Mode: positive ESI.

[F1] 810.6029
57.0706 2.97
60.0814 6.07 <C3H10N+>
67.0548 3.28
69.0704 1.48
71.0735 3.56
71.0861 2.27
79.0547 1.73
81.0703 2.89
85.1016 1.22
86.0968 31.35 <C5H12N+>
91.0545 2.16
93.0703 1.89
95.0858 3.07
98.9844 3.51
104.1072 2.47
105.0699 1.14
124.9998 21.70 <C2H6O4P+>
146.9815 1.46
184.0731 100.00 <C5H15NO4P+>
185.0765 4.12
341.3040 1.97
627.5320 3.75
ID: Lipid: PC 38:4 (C46H84NO8P, [M+H]+). Retention time: 3.3 min.

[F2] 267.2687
55.0549 44.07 <C4H7+>
56.9654 21.17
57.0705 94.53 <C4H9+>
67.0548 49.73 <C5H7+>
69.0704 69.68 <C5H9+>
71.0497 16.70 <C4H7O+>
71.0860 54.93 <C5H11+>
79.0547 15.08 <C6H7+>
81.0703 84.86 <C6H9+>
83.0859 48.07 <C6H11+>
85.1015 21.94 <C6H13+>
93.0701 24.23 <C7H9+>
95.0858 100.00 <C7H11+>
97.1014 32.06 <C7H13+>
98.9845 27.98
107.0857 18.88 <C8H11+>
109.1013 50.20 <C8H13+>
123.1167 20.56 <C9H15+>
132.1018 41.02
136.0617 24.40
188.0002 29.54
267.2650 15.65
ID: Ion formula C18H35O+; adduct and structure open. Retention time: 3.3 min.

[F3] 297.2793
55.0549 46.39 <C4H7+>
57.0705 100.00 <C4H9+>
67.0548 46.75 <C5H7+>
69.0704 67.04 <C5H9+>
71.0861 50.29 <C5H11+>
79.0546 14.66 <C6H7+>
81.0704 66.70 <C6H9+>
83.0859 48.68 <C6H11+>
85.0652 14.03 <C5H9O+>
85.1016 24.38 <C6H13+>
87.0445 28.30 <C4H7O2+>
93.0702 24.22 <C7H9+>
95.0858 79.44 <C7H11+>
97.1016 37.06 <C7H13+>
107.0859 19.93 <C8H11+>
109.1013 40.65 <C8H13+>
116.0528 13.79
121.1012 18.23 <C9H13+>
123.1169 19.84 <C9H15+>
256.2629 33.57
279.2309 24.15
297.2779 18.05 <C19H37O2+ precursor>
ID: Ion formula C19H37O2+; adduct and structure open. Retention time: 3.3 min.

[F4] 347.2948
55.0549 26.04 <C4H7+>
57.0705 33.82 <C4H9+>
60.0450 19.95
67.0548 38.75 <C5H7+>
69.0704 39.23 <C5H9+>
81.0703 100.00 <C6H9+>
83.0858 19.62 <C6H11+>
91.0546 25.94 <C7H7+>
93.0701 39.79 <C7H9+>
95.0858 87.28 <C7H11+>
99.0442 21.97 <C5H7O2+>
105.0701 20.76 <C8H9+>
107.0856 40.25 <C8H11+>
109.1013 42.24 <C8H13+>
120.0807 21.00
121.1011 26.06 <C9H13+>
123.1168 25.70 <C9H15+>
133.1010 20.35 <C10H13+>
135.1169 26.16 <C10H15+>
141.0909 22.28 <C8H13O2+>
345.3333 20.94
347.2955 20.30 <C23H39O2+ precursor>
ID: Level 4: C23H39O2+. Retention time: 3.3 min.

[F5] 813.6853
57.0705 1.22
60.0814 6.00 <C3H10N+>
67.0547 1.24
71.0735 3.07
81.0703 1.25
86.0968 29.86 <C5H12N+>
87.1000 1.30
95.0859 1.20
98.9844 3.60
104.1072 2.35
124.9997 21.06 <C2H6O4P+>
184.0730 100.00 <C5H15NO4P+>
185.0766 4.26
341.3035 1.09
627.5334 1.67
ID: Level 3: SM 42:2;O2 | C47H93N2O6P | [M+H]+. Retention time: 3.4 min.

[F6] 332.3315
55.0549 1.64
57.0706 4.64 <C4H9+>
58.0658 20.91 <C3H8N+>
67.0549 2.05
69.0705 2.11
71.0860 2.67 <C5H11+>
81.0703 3.76 <C6H9+>
91.0546 56.69 <C7H7+>
92.0578 3.83
93.0702 1.94
95.0858 3.88 <C7H11+>
106.0654 1.92
107.0734 1.83
109.1014 2.18
119.0857 1.97
120.0808 2.40 <C8H10N+>
134.0962 1.61
240.2679 12.25 <C16H34N+ (loss of C7H8)>
241.2713 1.73
274.0909 1.89
314.0836 2.93
332.3302 100.00 <C23H42N+ precursor>
ID: Benzyl-dimethyl-tetradecylammonium, CCCCCCCCCCCCCC[N+](C)(C)Cc1ccccc1 or a close isomer (C23H42N, [M]+). Retention time: 3.4 min.
Ranked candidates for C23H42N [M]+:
Benzyl-dimethyl-tetradecylammonium, CCCCCCCCCCCCCC[N+](C)(C)Cc1ccccc1 (0.92)
other (0.08)

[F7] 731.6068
55.0549 1.56
57.0706 2.50
60.0814 5.44 <C3H10N+>
67.0548 2.05
69.0704 1.61
71.0735 2.72
71.0860 1.54
79.0547 1.07
81.0703 1.77
83.0860 1.19
86.0968 28.12 <C5H12N+>
87.1001 1.20
93.0702 1.27
95.0858 1.83
98.9844 3.13
104.1072 2.16
124.9998 19.63 <C2H6O4P+>
184.0731 100.00 <C5H15NO4P+>
185.0768 4.26
339.2885 3.13
ID: Lipid: SM 36:1;O2 (C41H83N2O6P, [M+H]+). Retention time: 3.4 min.

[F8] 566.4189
55.0549 22.53 <C4H7+>
57.0705 79.74 <C4H9+>
62.0607 31.98 <C2H8NO+>
67.0548 27.71 <C5H7+>
69.0704 27.81 <C5H9+>
71.0860 50.10 <C5H11+>
81.0703 41.80 <C6H9+>
83.0859 21.22 <C6H11+>
85.1016 27.12 <C6H13+>
86.0969 13.92 <C5H12N+>
89.0601 15.84
95.0858 38.94 <C7H11+>
97.1014 14.45 <C7H13+>
98.9844 14.42 <H4O4P+>
104.1072 27.37 <C5H14NO+>
109.1013 20.92 <C8H13+>
184.0731 18.62 <C5H15NO4P+>
311.2935 90.77
312.2974 20.91
394.4052 15.42 <C26H52NO+>
425.3983 100.00 <C27H53O3+>
426.4020 33.72
ID: Ion formula C29H61NO7P+; adduct and structure open. Retention time: 3.4 min.

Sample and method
MS platform: Q Exactive Plus
Preparation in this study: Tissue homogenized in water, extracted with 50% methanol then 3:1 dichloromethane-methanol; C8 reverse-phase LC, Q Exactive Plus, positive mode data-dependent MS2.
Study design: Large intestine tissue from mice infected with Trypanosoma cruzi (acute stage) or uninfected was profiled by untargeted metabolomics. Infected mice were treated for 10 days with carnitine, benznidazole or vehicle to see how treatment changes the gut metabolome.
Run type: standard
Method: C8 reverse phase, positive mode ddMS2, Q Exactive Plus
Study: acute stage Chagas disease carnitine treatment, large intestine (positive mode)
